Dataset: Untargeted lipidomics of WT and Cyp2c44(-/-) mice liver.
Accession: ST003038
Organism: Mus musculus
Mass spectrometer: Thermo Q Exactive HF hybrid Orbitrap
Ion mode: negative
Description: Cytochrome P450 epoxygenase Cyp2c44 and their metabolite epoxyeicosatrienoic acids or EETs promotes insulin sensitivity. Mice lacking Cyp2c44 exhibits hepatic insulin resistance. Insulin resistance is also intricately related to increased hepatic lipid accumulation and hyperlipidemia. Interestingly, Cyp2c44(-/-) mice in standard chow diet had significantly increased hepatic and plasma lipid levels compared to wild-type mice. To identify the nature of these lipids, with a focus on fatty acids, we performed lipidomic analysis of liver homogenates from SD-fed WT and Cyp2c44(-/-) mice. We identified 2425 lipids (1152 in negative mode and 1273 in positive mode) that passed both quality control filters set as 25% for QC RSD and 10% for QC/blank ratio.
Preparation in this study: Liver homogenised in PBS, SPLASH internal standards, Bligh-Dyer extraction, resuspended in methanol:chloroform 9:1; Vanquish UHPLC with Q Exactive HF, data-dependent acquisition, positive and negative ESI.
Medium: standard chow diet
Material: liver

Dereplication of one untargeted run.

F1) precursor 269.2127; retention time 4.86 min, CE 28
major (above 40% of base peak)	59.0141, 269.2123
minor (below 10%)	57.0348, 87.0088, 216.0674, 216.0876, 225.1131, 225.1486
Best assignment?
The ion is C16H29O3-. Estimated probability 0.99.

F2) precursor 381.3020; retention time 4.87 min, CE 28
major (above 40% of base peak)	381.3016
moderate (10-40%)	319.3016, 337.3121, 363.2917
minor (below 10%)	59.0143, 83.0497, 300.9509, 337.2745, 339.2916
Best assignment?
Main product ions: 363.2917 C23H39O3-, 339.2916 C21H39O3-, 337.3121 C22H41O2-, 319.3016 C22H39O-. C23H41O4-; most likely C23H42O4 as [M-H]-. No structure assigned. Estimated probability 0.97.

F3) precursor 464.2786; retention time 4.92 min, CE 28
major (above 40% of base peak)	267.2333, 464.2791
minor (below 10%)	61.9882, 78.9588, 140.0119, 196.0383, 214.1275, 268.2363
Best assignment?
Fragment formulas: 267.2333 C17H31O2-, 196.0383 C5H11NO5P-. Lipid: LPE 17:1 (C22H44NO7P, [M-H]-).

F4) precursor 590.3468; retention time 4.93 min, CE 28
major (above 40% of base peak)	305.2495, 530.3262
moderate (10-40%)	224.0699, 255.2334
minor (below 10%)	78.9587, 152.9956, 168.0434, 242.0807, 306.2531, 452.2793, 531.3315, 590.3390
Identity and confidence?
Assigned ions: 530.3262 C27H49NO7P-, 305.2495 C20H33O2-, 224.0699 C7H15NO5P-. Lipid: LPC 20:3 (C28H52NO7P, [M+HCOO]-). The chain is known only by its carbons and double bonds.

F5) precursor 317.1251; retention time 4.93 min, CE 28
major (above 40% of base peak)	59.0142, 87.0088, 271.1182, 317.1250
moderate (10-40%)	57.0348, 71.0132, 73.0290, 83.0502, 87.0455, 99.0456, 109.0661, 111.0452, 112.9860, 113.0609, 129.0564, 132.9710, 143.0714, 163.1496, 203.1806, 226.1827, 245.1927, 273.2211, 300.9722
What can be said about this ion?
Assigned ions: 271.1182 C13H19O6-, 87.0088 C3H3O3-, 59.0142 C2H3O2-. The ion is C14H21O8-. Estimated probability 0.94.

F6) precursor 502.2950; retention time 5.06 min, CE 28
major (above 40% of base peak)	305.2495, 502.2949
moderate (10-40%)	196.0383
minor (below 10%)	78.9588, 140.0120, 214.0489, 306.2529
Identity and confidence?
Fragments: 305.2495 C20H33O2-, 196.0383 C5H11NO5P-. LPE 20:3, C25H46NO7P, [M-H]-; lysophosphatidylethanolamine by its class-specific fragments.

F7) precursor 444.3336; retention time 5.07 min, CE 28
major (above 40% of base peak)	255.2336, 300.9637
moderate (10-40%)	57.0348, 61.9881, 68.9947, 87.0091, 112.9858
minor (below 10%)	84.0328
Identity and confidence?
Peaks explained: 255.2336 C16H31O2-, 87.0091 C3H3O3-, 57.0348 C3H5O-. The ion is C24H46NO6-. Estimated probability 0.95.

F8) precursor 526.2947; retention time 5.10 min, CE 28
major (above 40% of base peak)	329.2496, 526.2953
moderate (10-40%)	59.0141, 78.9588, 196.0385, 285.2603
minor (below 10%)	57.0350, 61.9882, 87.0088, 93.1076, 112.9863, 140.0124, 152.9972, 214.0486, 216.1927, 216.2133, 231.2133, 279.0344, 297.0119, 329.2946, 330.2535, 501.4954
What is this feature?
Main product ions: 329.2496 C22H33O2-, 285.2603 C21H33-, 196.0385 C5H11NO5P-, 140.0124 C2H7NO4P-, 78.9588 O3P-, 59.0141 C2H3O2-. Lipid: LPE 22:5 (C27H46NO7P, [M-H]-). The chain is known only by its carbons and double bonds.

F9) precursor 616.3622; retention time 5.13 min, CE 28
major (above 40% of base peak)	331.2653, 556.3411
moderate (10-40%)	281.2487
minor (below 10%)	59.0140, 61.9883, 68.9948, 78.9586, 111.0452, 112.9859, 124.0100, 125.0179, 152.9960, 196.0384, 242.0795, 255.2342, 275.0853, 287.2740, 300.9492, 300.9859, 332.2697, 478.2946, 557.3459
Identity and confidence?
Fragments: 556.3411 C29H51NO7P-, 478.2946 C23H45NO7P-, 331.2653 C22H35O2-, 281.2487 C18H33O2-, 275.0853 C15H16O3P-, 152.9960 C3H6O5P-. Level 3: LPC 22:4 | C30H54NO7P | [M+HCOO]-. The chain is known only by its carbons and double bonds.

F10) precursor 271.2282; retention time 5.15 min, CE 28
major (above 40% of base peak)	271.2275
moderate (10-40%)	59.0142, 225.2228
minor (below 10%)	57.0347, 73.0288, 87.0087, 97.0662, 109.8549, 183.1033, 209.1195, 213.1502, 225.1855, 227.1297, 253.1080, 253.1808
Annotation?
Assigned ions: 225.2228 C15H29O-, 59.0142 C2H3O2-. The ion is C16H31O3-. Likely class: Fatty Acyls. Estimated probability 0.98.

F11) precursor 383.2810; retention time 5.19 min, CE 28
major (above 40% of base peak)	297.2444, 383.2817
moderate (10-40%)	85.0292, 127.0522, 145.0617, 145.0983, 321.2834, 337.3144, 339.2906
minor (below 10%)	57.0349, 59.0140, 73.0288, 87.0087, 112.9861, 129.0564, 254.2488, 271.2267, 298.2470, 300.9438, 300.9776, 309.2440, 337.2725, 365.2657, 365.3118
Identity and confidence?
Peaks explained: 339.2906 C21H39O3-, 297.2444 C18H33O3-, 85.0292 C4H5O2-, 73.0288 C3H5O2-. The ion is C22H39O5-. Estimated probability 0.93.

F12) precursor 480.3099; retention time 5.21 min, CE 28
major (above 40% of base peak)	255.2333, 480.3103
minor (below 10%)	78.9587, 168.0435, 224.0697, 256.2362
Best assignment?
The ion is C23H47NO7P-. Likely class: Glycerophospholipids. Estimated probability 1.00.
